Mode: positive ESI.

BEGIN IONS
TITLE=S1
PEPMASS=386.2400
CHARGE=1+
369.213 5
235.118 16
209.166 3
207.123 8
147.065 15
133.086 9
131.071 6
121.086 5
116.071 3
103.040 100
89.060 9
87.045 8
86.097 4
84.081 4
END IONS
Likely formula C16H32O9 ([M+NH4]+, ion C16H36NO9+). Likely class: Carboxylic acids and derivatives. (p = 0.96). Elutes at 3.9 min.
Assigned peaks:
87.045 = C4H7O2+
89.060 = C4H9O2+
103.040 = C4H7O3+
121.086 = C5H13O3+
131.071 = C6H11O3+
133.086 = C6H13O3+
147.065 = C6H11O4+
207.123 = C9H19O5+
369.213 = C16H33O9+ loss of NH3

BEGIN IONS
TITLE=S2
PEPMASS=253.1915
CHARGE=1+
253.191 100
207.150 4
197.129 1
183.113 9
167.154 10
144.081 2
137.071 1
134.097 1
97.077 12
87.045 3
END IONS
Best ion formula, uncertain: C14H25N2O2+. (p = 0.73). Elutes at 4.0 min.
Assigned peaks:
87.045 = C4H7O2+
97.077 = C5H9N2+
134.097 = C9H12N+
137.071 = C7H9N2O+
167.154 = C10H19N2+ loss of C4H6O2
183.113 = C9H15N2O2+ loss of C5H10
197.129 = C10H17N2O2+ loss of C4H8
207.150 = C12H19N2O+ loss of C2H6O
253.191 = C14H25N2O2+ (precursor)

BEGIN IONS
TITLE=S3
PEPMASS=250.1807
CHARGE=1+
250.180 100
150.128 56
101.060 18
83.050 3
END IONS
The ion is C15H24NO2+. (p = 1.00). Elutes at 3.9 min.
Assigned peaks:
83.050 = C5H7O+
101.060 = C5H9O2+
150.128 = C10H16N+
250.180 = C15H24NO2+ (precursor)

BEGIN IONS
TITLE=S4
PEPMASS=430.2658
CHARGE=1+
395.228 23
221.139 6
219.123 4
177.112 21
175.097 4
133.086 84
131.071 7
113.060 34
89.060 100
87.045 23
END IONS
Likely formula C18H36O10 ([M+NH4]+, ion C18H40NO10+). (p = 0.97). Elutes at 3.9 min.
Assigned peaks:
87.045 = C4H7O2+
89.060 = C4H9O2+
113.060 = C6H9O2+
131.071 = C6H11O3+
133.086 = C6H13O3+
177.112 = C8H17O4+
221.139 = C10H21O5+
395.228 = C18H35O9+ loss of H2O + NH3
Chance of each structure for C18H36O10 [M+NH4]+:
O=C(O)CCCOCCOCCOCCOCCOCCOCCOCCO (in silico): 8%
COC(=O)CCOCCOCCOCCOCCOCCOCCOCCO: 8%
O=CCOCCOCCOCCOCCOCCOCCOCCOCCO (in silico): 4%
other: 80%

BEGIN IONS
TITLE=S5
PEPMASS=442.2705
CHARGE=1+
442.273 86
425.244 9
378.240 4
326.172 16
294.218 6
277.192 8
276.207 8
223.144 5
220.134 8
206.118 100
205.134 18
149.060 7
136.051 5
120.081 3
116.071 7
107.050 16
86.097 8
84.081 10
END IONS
Likely formula C25H35N3O4 ([M+H]+, ion C25H36N3O4+). Likely class: Phenols. (p = 0.92). Elutes at 3.9 min.
Assigned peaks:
84.081 = C5H10N+
86.097 = C5H12N+
107.050 = C7H7O+
116.071 = C5H10NO2+
136.051 = C6H6N3O+
149.060 = C9H9O2+
205.134 = C12H17N2O+
206.118 = C12H16NO2+
220.134 = C13H18NO2+
223.144 = C12H19N2O2+
276.207 = C16H26N3O+
277.192 = C16H25N2O2+
294.218 = C16H28N3O2+
425.244 = C25H33N2O4+ loss of NH3
442.273 = C25H36N3O4+ (precursor)
Chance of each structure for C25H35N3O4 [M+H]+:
NCCCCN(CCCNC(=O)CCc1ccc(O)cc1)C(=O)CCc1ccc(O)cc1 (in silico): 16%
O=C(CCc1ccc(O)cc1)NCCCCNCCCNC(=O)CCc1ccc(O)cc1 (in silico): 6%
other: 78%

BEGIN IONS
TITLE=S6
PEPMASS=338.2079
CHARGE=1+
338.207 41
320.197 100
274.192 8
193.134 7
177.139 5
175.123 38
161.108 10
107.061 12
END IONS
Likely formula C17H27N3O4 ([M+H]+, ion C17H28N3O4+). Likely class: Carboxylic acids and derivatives. (p = 0.86). Elutes at 3.9 min.
Assigned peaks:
107.061 = C6H7N2+
161.108 = C10H13N2+
175.123 = C11H15N2+
177.139 = C11H17N2+
193.134 = C11H17N2O+
274.192 = C16H24N3O+ loss of CH2O2 + H2O
320.197 = C17H26N3O3+ loss of H2O
338.207 = C17H28N3O4+ (precursor)

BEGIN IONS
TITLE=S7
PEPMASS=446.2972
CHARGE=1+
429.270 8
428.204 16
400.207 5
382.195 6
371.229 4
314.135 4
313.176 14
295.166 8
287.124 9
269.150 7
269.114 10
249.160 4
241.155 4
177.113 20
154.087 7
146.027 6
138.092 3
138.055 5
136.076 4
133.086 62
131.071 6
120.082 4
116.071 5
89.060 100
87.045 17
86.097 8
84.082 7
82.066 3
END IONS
Likely formula C19H40O10 ([M+NH4]+, ion C19H44NO10+). Likely class: Organooxygen compounds. (p = 0.92). Elutes at 3.9 min.
Assigned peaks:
87.045 = C4H7O2+
89.060 = C4H9O2+
131.071 = C6H11O3+
133.086 = C6H13O3+
154.087 = C8H12NO2+
177.113 = C8H17O4+
429.270 = C19H41O10+ loss of NH3
Chance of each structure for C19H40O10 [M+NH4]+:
CC(O)COCCOCCOCCOCCOCCOCCOCCOCCO: 27%
CC(CO)OCCOCCOCCOCCOCCOCCOCCOCCO (in silico): 9%
nonaethylene glycol monomethyl ether, COCCOCCOCCOCCOCCOCCOCCOCCOCCO: 7%
OCCCOCCOCCOCCOCCOCCOCCOCCOCCO (in silico): 4%
other: 53%

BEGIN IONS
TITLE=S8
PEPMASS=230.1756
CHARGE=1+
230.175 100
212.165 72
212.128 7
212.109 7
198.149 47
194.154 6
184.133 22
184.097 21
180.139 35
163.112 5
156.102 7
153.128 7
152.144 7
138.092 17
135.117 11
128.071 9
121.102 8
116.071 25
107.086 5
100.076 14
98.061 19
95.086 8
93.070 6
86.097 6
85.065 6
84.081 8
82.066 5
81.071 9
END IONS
Likely formula C12H23NO3 ([M+H]+, ion C12H24NO3+). (p = 0.78). Elutes at 4.0 min.
Assigned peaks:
81.071 = C6H9+
82.066 = C5H8N+
84.081 = C5H10N+
85.065 = C5H9O+
86.097 = C5H12N+
93.070 = C7H9+
95.086 = C7H11+
98.061 = C5H8NO+
100.076 = C5H10NO+
107.086 = C8H11+
116.071 = C5H10NO2+
121.102 = C9H13+
128.071 = C6H10NO2+
135.117 = C10H15+ loss of C2H9NO3
152.144 = C10H18N+ loss of C2H6O3
153.128 = C10H17O+ loss of C2H7NO2
156.102 = C8H14NO2+ loss of C4H10O
163.112 = C11H15O+ loss of CH9NO2
180.139 = C11H18NO+ loss of CH6O2
184.133 = C10H18NO2+ loss of C2H6O
194.154 = C12H20NO+ loss of 2 H2O
198.149 = C11H20NO2+ loss of CH4O
212.165 = C12H22NO2+ loss of H2O
230.175 = C12H24NO3+ (precursor)

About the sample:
Organism: Mus musculus
Instrument: Q Exactive
Study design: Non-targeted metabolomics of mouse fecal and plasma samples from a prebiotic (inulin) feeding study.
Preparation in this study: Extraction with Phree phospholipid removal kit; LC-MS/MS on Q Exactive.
Extract: Phree phospholipid removal kit
Treatment: inulin prebiotic
Material: feces
Project: Plasma and Fecal Samples
Accession: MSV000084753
